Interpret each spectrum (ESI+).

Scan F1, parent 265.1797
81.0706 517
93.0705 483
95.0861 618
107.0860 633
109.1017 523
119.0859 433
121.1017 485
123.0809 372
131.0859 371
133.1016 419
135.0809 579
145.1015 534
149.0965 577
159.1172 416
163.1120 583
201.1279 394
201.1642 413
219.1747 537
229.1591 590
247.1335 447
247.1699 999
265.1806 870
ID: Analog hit: FA 18:2;O3 | [M+H-2H2O]+ | delta -28.0313 | -C2H4. 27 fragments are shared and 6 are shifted. That gives C16H25O3+. The formula is firmer than the structure. tR 12.5 min.
Peak assignments: 81.0706 C6H9+; 93.0705 C7H9+; 95.0861 C7H11+; 107.0860 C8H11+; 109.1017 C8H13+; 119.0859 C9H11+; 121.1017 C9H13+; 123.0809 C8H11O+; 131.0859 C10H11+; 133.1016 C10H13+; 135.0809 C9H11O+; 145.1015 C11H13+; 149.0965 C10H13O+; 159.1172 C12H15+; 163.1120 C11H15O+; 201.1642 C15H21+; 219.1747 C15H23O+; 229.1591 C16H21O+; 247.1699 C16H23O2+; 265.1806 C16H25O3+ (precursor)

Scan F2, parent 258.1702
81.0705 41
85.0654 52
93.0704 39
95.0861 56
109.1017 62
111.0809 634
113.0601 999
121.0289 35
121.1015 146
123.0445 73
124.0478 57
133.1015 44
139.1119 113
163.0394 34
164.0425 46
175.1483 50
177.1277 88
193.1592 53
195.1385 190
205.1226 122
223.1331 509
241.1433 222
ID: Composition C13H24NO4+; not identified further. tR 12.7 min.
Peak assignments: 81.0705 C6H9+; 85.0654 C5H9O+; 95.0861 C7H11+; 109.1017 C8H13+; 111.0809 C7H11O+; 113.0601 C6H9O2+; 121.1015 C9H13+; 123.0445 C7H7O2+; 133.1015 C10H13+; 139.1119 C9H15O+; 177.1277 C12H17O+; 195.1385 C12H19O2+; 205.1226 C13H17O2+; 223.1331 C13H19O3+; 241.1433 C13H21O4+

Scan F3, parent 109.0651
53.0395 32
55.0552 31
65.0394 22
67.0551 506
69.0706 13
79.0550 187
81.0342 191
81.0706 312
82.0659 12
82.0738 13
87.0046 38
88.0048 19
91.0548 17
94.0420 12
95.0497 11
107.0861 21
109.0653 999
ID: Composition C7H9O+; not identified further. tR 12.7 min.
Peak assignments: 53.0395 C4H5+; 55.0552 C4H7+; 65.0394 C5H5+; 67.0551 C5H7+; 79.0550 C6H7+; 81.0342 C5H5O+; 81.0706 C6H9+; 109.0653 C7H9O+ (precursor)

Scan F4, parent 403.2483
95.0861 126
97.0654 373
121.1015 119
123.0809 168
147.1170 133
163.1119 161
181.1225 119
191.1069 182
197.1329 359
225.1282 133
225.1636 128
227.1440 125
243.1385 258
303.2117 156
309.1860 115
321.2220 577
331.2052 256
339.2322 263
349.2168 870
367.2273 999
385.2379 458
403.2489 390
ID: Likely formula C24H34O5 ([M+H]+, ion C24H35O5+). Likely class: Steroids and steroid derivatives. tR 12.6 min.
Possible structures for C24H34O5 [M+H]+ (probability): 7alpha-Hydroxy-3,12-dioxochol-4-en-24-oic Acid, CC(CCC(=O)O)C1CCC2C3C(O)CC4=CC(=O)CCC4(C)C3CC(=O)C12C 0.17; not listed 0.83
Peak assignments: 95.0861 C7H11+; 97.0654 C6H9O+; 121.1015 C9H13+; 123.0809 C8H11O+; 147.1170 C11H15+; 163.1119 C11H15O+; 181.1225 C11H17O2+; 191.1069 C12H15O2+; 197.1329 C15H17+; 225.1282 C16H17O+; 225.1636 C17H21+; 227.1440 C16H19O+; 243.1385 C16H19O2+; 303.2117 C23H27+; 309.1860 C21H25O2+; 321.2220 C23H29O+; 339.2322 C23H31O2+; 349.2168 C24H29O2+; 367.2273 C24H31O3+; 385.2379 C24H33O4+; 403.2489 C24H35O5+ (precursor)

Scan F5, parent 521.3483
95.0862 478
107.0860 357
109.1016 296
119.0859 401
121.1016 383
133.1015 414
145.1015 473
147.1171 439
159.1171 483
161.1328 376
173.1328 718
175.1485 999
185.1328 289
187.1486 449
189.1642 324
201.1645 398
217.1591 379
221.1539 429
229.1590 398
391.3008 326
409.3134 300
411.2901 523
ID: Composition C30H49O7+; not identified further. tR 12.6 min.
Peak assignments: 95.0862 C7H11+; 107.0860 C8H11+; 109.1016 C8H13+; 119.0859 C9H11+; 121.1016 C9H13+; 133.1015 C10H13+; 145.1015 C11H13+; 147.1171 C11H15+; 159.1171 C12H15+; 161.1328 C12H17+; 173.1328 C13H17+; 175.1485 C13H19+; 185.1328 C14H17+; 187.1486 C14H19+; 189.1642 C14H21+; 201.1645 C15H21+; 217.1591 C15H21O+; 221.1539 C14H21O2+; 229.1590 C16H21O+; 391.3008 C28H39O+; 409.3134 C28H41O2+; 411.2901 C27H39O3+

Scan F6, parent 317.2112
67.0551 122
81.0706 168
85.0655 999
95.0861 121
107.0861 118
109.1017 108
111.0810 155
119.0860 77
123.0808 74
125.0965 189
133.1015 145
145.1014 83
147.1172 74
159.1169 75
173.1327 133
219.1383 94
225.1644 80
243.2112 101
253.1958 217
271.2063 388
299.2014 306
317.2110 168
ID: Composition C20H29O3+; not identified further. tR 12.6 min.
Peak assignments: 67.0551 C5H7+; 81.0706 C6H9+; 85.0655 C5H9O+; 95.0861 C7H11+; 107.0861 C8H11+; 109.1017 C8H13+; 111.0810 C7H11O+; 119.0860 C9H11+; 123.0808 C8H11O+; 125.0965 C8H13O+; 133.1015 C10H13+; 145.1014 C11H13+; 147.1172 C11H15+; 159.1169 C12H15+; 173.1327 C13H17+; 219.1383 C14H19O2+; 225.1644 C17H21+; 243.2112 C18H27+; 253.1958 C19H25+; 271.2063 C19H27O+; 299.2014 C20H27O2+; 317.2110 C20H29O3+ (precursor)

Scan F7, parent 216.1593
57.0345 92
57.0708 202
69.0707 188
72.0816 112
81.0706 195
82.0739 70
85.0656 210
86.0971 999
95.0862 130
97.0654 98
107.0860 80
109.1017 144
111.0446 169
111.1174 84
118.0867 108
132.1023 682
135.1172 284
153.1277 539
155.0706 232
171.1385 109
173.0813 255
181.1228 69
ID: Likely formula C11H21NO3 ([M+H]+, ion C11H22NO3+). Likely class: Carboxylic acids and derivatives. tR 12.5 min.
Peak assignments: 57.0345 C3H5O+; 57.0708 C4H9+; 69.0707 C5H9+; 72.0816 C4H10N+; 81.0706 C6H9+; 85.0656 C5H9O+; 86.0971 C5H12N+; 95.0862 C7H11+; 97.0654 C6H9O+; 107.0860 C8H11+; 109.1017 C8H13+; 111.0446 C6H7O2+; 111.1174 C8H15+; 118.0867 C5H12NO2+; 132.1023 C6H14NO2+; 135.1172 C10H15+; 153.1277 C10H17O+; 171.1385 C10H19O2+; 181.1228 C11H17O2+

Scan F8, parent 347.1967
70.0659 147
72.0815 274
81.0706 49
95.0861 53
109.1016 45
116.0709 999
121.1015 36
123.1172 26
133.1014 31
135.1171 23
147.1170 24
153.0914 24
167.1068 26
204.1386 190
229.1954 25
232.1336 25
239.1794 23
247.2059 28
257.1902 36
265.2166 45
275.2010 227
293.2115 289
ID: Likely formula C19H26N2O4 ([M+H]+, ion C19H27N2O4+). Likely class: Carboxylic acids and derivatives. tR 12.7 min.
Possible structures for C19H26N2O4 [M+H]+ (probability): CC(C)C(NC(=O)CCc1ccccc1)C(=O)N1CCCC1C(=O)O 0.24; not listed 0.76
Peak assignments: 70.0659 C4H8N+; 72.0815 C4H10N+; 81.0706 C6H9+; 95.0861 C7H11+; 109.1016 C8H13+; 116.0709 C5H10NO2+; 204.1386 C13H18NO+; 275.2010 C18H27O2+

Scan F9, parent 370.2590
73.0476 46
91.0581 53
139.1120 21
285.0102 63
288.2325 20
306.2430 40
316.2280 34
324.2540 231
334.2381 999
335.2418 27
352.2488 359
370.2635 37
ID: Composition C20H36NO5+; not identified further. tR 12.7 min.
Peak assignments: 324.2540 C19H34NO3+; 334.2381 C20H32NO3+; 352.2488 C20H34NO4+; 370.2635 C20H36NO5+ (precursor)

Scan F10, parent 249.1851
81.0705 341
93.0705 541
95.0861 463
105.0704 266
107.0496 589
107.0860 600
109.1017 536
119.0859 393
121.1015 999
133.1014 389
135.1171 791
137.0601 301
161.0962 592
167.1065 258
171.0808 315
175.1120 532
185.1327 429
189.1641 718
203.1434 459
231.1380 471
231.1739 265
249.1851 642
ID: Composition C16H25O2+; not identified further. tR 12.6 min.
Peak assignments: 81.0705 C6H9+; 93.0705 C7H9+; 95.0861 C7H11+; 105.0704 C8H9+; 107.0496 C7H7O+; 107.0860 C8H11+; 109.1017 C8H13+; 119.0859 C9H11+; 121.1015 C9H13+; 133.1014 C10H13+; 135.1171 C10H15+; 137.0601 C8H9O2+; 161.0962 C11H13O+; 167.1065 C10H15O2+; 175.1120 C12H15O+; 185.1327 C14H17+; 189.1641 C14H21+; 203.1434 C14H19O+; 249.1851 C16H25O2+ (precursor)

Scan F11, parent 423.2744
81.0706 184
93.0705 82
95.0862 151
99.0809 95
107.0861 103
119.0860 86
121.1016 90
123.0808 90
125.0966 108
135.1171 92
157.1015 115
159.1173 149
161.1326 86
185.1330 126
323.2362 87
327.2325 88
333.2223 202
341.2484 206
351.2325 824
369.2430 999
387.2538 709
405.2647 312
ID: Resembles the [M+H]+ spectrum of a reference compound (CC(CCC(=O)O)C1CCC2C3C(=O)C(O)C4CC(O)CCC4(C)C3CCC12C, m/z 407.2792); the precursor differs by +O. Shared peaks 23, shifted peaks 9. Likely C24H38O6, observed as [M+H]+. The formula is firmer than the structure. tR 12.6 min.
Peak assignments: 81.0706 C6H9+; 93.0705 C7H9+; 95.0862 C7H11+; 107.0861 C8H11+; 119.0860 C9H11+; 121.1016 C9H13+; 123.0808 C8H11O+; 125.0966 C8H13O+; 135.1171 C10H15+; 157.1015 C12H13+; 159.1173 C12H15+; 161.1326 C12H17+; 185.1330 C14H17+; 333.2223 C24H29O+; 341.2484 C23H33O2+; 351.2325 C24H31O2+; 369.2430 C24H33O3+; 387.2538 C24H35O4+; 405.2647 C24H37O5+

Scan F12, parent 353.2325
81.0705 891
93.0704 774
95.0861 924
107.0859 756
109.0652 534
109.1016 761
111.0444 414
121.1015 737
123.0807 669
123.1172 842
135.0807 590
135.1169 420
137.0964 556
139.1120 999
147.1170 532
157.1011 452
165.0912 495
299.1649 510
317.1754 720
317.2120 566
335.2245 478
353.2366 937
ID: No confident match or formula. tR 12.6 min.

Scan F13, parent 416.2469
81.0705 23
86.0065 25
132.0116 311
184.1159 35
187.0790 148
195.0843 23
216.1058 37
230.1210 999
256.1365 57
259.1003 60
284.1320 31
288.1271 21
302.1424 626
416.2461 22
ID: Ion C21H38NO5S+; neutral C21H37NO5S, RDBE 4; structure open. tR 12.7 min.
Peak assignments: 132.0116 C4H6NO2S+; 187.0790 C9H15O2S+; 230.1210 C11H20NO2S+; 256.1365 C13H22NO2S+; 259.1003 C12H19O4S+; 302.1424 C14H24NO4S+; 416.2461 C21H38NO5S+ (precursor)

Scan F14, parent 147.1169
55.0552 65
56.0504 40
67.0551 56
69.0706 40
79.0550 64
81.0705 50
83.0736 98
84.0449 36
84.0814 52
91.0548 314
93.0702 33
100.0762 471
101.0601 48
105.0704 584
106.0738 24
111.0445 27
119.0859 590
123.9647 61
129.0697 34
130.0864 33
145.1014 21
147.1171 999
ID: Composition C11H15+; not identified further. tR 12.7 min.
Peak assignments: 55.0552 C4H7+; 67.0551 C5H7+; 69.0706 C5H9+; 79.0550 C6H7+; 81.0705 C6H9+; 91.0548 C7H7+; 93.0702 C7H9+; 105.0704 C8H9+; 119.0859 C9H11+; 147.1171 C11H15+ (precursor)

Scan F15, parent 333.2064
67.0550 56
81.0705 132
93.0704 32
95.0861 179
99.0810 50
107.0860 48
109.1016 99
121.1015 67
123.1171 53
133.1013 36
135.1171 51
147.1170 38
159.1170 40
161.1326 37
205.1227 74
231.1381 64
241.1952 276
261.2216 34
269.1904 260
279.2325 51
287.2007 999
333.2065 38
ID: Likely formula C20H28O4 ([M+H]+, ion C20H29O4+). tR 12.6 min.
Possible structures for C20H28O4 [M+H]+ (probability): Gibberellin A12, C=C1CC23CC1CCC2C1(C)CCCC(C)(C(=O)O)C1C3C(=O)O 0.09; pinusolidic acid, C=C1CCC2C(C)(C(=O)O)CCCC2(C)C1CCC1=CCOC1=O 0.03; not listed 0.88
Peak assignments: 67.0550 C5H7+; 81.0705 C6H9+; 95.0861 C7H11+; 99.0810 C6H11O+; 107.0860 C8H11+; 109.1016 C8H13+; 121.1015 C9H13+; 123.1171 C9H15+; 135.1171 C10H15+; 159.1170 C12H15+; 205.1227 C13H17O2+; 231.1381 C15H19O2+; 241.1952 C18H25+; 269.1904 C19H25O+; 287.2007 C19H27O2+; 333.2065 C20H29O4+ (precursor)

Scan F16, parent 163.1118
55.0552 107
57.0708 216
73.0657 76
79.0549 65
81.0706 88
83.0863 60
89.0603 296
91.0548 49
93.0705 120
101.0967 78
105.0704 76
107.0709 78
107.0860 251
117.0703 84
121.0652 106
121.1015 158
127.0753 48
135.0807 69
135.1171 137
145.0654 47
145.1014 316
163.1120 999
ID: Composition C11H15O+; not identified further. tR 12.7 min.
Peak assignments: 55.0552 C4H7+; 57.0708 C4H9+; 73.0657 C4H9O+; 79.0549 C6H7+; 81.0706 C6H9+; 83.0863 C6H11+; 91.0548 C7H7+; 93.0705 C7H9+; 105.0704 C8H9+; 107.0860 C8H11+; 117.0703 C9H9+; 121.0652 C8H9O+; 121.1015 C9H13+; 135.0807 C9H11O+; 135.1171 C10H15+; 145.1014 C11H13+; 163.1120 C11H15O+ (precursor)

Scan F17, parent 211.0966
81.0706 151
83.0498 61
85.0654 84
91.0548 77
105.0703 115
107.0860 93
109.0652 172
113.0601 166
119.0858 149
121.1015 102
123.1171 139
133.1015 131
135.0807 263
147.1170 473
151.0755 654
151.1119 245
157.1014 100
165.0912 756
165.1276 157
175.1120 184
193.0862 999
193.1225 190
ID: Composition C11H15O4+; not identified further. tR 12.7 min.
Peak assignments: 81.0706 C6H9+; 83.0498 C5H7O+; 85.0654 C5H9O+; 91.0548 C7H7+; 105.0703 C8H9+; 107.0860 C8H11+; 109.0652 C7H9O+; 113.0601 C6H9O2+; 119.0858 C9H11+; 121.1015 C9H13+; 123.1171 C9H15+; 133.1015 C10H13+; 135.0807 C9H11O+; 151.0755 C9H11O2+; 165.0912 C10H13O2+; 193.0862 C11H13O3+

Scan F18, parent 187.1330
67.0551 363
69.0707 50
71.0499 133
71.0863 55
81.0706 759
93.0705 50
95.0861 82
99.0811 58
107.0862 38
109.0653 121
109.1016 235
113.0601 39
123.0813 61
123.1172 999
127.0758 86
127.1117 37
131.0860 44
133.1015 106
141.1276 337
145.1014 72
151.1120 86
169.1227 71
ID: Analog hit: 3-hydroxy-8-undecenoic acid | CCC=CCCCCC(O)CC(=O)O | [M+H]+ | delta -14.0157 | -CH2. (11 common, 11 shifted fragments) That gives C10H18O3 ([M+H]+). Likely change: one CH2 fewer (demethylated form or lower homolog). The link is tentative. tR 12.7 min.
Peak assignments: 67.0551 C5H7+; 69.0707 C5H9+; 71.0499 C4H7O+; 71.0863 C5H11+; 81.0706 C6H9+; 93.0705 C7H9+; 95.0861 C7H11+; 107.0862 C8H11+; 109.0653 C7H9O+; 109.1016 C8H13+; 113.0601 C6H9O2+; 123.0813 C8H11O+; 123.1172 C9H15+; 127.0758 C7H11O2+; 127.1117 C8H15O+; 133.1015 C10H13+; 141.1276 C9H17O+; 151.1120 C10H15O+; 169.1227 C10H17O2+

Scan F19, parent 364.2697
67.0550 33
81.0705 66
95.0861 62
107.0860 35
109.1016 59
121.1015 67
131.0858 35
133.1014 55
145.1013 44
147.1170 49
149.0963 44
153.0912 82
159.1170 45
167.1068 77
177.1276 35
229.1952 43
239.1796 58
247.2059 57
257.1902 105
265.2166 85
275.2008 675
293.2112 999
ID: Likely formula C18H34O6 ([M+NH4]+, ion C18H38NO6+). Likely class: Fatty Acyls. tR 12.6 min.
Possible structures for C18H34O6 [M+NH4]+ (probability): Phloionic acid, O=C(O)CCCCCCCC(O)C(O)CCCCCCCC(=O)O 0.30; not listed 0.70
Peak assignments: 81.0705 C6H9+; 95.0861 C7H11+; 109.1016 C8H13+; 121.1015 C9H13+; 133.1014 C10H13+; 145.1013 C11H13+; 147.1170 C11H15+; 149.0963 C10H13O+; 153.0912 C9H13O2+; 159.1170 C12H15+; 167.1068 C10H15O2+; 229.1952 C17H25+; 247.2059 C17H27O+; 265.2166 C17H29O2+; 275.2008 C18H27O2+; 293.2112 C18H29O3+

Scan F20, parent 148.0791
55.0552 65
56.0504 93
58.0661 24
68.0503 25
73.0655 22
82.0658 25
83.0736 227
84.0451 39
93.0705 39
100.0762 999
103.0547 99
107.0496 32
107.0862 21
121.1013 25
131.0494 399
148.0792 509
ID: Likely formula C6H13NOS ([M+H]+, ion C6H14NOS+). tR 12.6 min.
Peak assignments: 55.0552 C4H7+; 56.0504 C3H6N+; 100.0762 C5H10NO+; 148.0792 C6H14NOS+ (precursor)

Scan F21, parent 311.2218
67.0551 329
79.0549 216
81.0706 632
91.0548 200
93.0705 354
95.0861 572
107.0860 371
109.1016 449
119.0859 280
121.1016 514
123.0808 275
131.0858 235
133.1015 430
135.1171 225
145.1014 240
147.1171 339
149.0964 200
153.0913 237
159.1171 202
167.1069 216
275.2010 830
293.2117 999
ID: Composition C18H31O4+; not identified further. Likely class: Fatty Acyls. tR 12.5 min.
Peak assignments: 67.0551 C5H7+; 79.0549 C6H7+; 81.0706 C6H9+; 91.0548 C7H7+; 93.0705 C7H9+; 95.0861 C7H11+; 107.0860 C8H11+; 109.1016 C8H13+; 119.0859 C9H11+; 121.1016 C9H13+; 123.0808 C8H11O+; 131.0858 C10H11+; 133.1015 C10H13+; 135.1171 C10H15+; 145.1014 C11H13+; 147.1171 C11H15+; 149.0964 C10H13O+; 153.0913 C9H13O2+; 159.1171 C12H15+; 167.1069 C10H15O2+; 275.2010 C18H27O2+; 293.2117 C18H29O3+

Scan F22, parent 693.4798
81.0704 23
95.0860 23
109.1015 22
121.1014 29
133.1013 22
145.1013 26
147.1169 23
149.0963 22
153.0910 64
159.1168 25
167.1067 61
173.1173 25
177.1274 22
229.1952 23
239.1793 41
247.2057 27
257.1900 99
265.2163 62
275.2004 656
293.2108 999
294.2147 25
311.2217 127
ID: Composition C36H69O12+; not identified further. Likely class: Fatty Acyls. tR 12.6 min.
Possible structures for C18H34O6 [2M+H]+ (probability): Phloionic acid, O=C(O)CCCCCCCC(O)C(O)CCCCCCCC(=O)O 0.20; not listed 0.80
Peak assignments: 153.0910 C9H13O2+; 167.1067 C10H15O2+; 239.1793 C18H23+; 257.1900 C18H25O+; 265.2163 C17H29O2+; 275.2004 C18H27O2+; 293.2108 C18H29O3+; 311.2217 C18H31O4+

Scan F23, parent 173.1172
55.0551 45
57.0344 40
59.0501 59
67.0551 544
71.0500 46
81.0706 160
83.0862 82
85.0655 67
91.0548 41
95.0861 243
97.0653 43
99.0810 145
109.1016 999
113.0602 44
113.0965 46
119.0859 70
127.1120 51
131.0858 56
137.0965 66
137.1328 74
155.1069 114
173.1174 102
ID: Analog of FA 9:2; mass difference +18.0106, +H2O. (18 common, 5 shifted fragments) That gives C9H17O3+. Reads as water added: a hydrated form, or a less dehydrated ion of the same compound. The link is tentative. tR 12.5 min.
Peak assignments: 55.0551 C4H7+; 57.0344 C3H5O+; 59.0501 C3H7O+; 67.0551 C5H7+; 71.0500 C4H7O+; 81.0706 C6H9+; 83.0862 C6H11+; 85.0655 C5H9O+; 91.0548 C7H7+; 95.0861 C7H11+; 97.0653 C6H9O+; 99.0810 C6H11O+; 109.1016 C8H13+; 113.0602 C6H9O2+; 113.0965 C7H13O+; 119.0859 C9H11+; 127.1120 C8H15O+; 137.0965 C9H13O+; 155.1069 C9H15O2+; 173.1174 C9H17O3+ (precursor)

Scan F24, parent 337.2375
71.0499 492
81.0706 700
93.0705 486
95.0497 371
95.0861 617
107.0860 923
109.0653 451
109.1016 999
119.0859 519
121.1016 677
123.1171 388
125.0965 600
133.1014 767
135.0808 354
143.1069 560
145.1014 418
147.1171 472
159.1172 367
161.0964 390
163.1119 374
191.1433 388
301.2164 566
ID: Composition C20H33O4+; not identified further. tR 12.7 min.
Peak assignments: 71.0499 C4H7O+; 81.0706 C6H9+; 93.0705 C7H9+; 95.0497 C6H7O+; 95.0861 C7H11+; 107.0860 C8H11+; 109.0653 C7H9O+; 109.1016 C8H13+; 119.0859 C9H11+; 121.1016 C9H13+; 123.1171 C9H15+; 125.0965 C8H13O+; 133.1014 C10H13+; 135.0808 C9H11O+; 143.1069 C8H15O2+; 145.1014 C11H13+; 147.1171 C11H15+; 159.1172 C12H15+; 161.0964 C11H13O+; 163.1119 C11H15O+; 191.1433 C13H19O+; 301.2164 C20H29O2+

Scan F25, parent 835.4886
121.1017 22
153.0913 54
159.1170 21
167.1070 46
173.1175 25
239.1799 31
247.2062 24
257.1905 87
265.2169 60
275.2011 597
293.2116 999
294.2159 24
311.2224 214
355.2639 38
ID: Unknown. tR 12.6 min.

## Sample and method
Sample origin: Mus musculus
Instrument: Q-Exactive
Study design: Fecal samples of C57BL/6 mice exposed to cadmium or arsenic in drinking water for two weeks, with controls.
Sample metadata: strain: C57BL/6; medium: drinking water; time: 2 weeks exposure; method: nanoLC Q-Exactive positive DDA; material: feces
Study: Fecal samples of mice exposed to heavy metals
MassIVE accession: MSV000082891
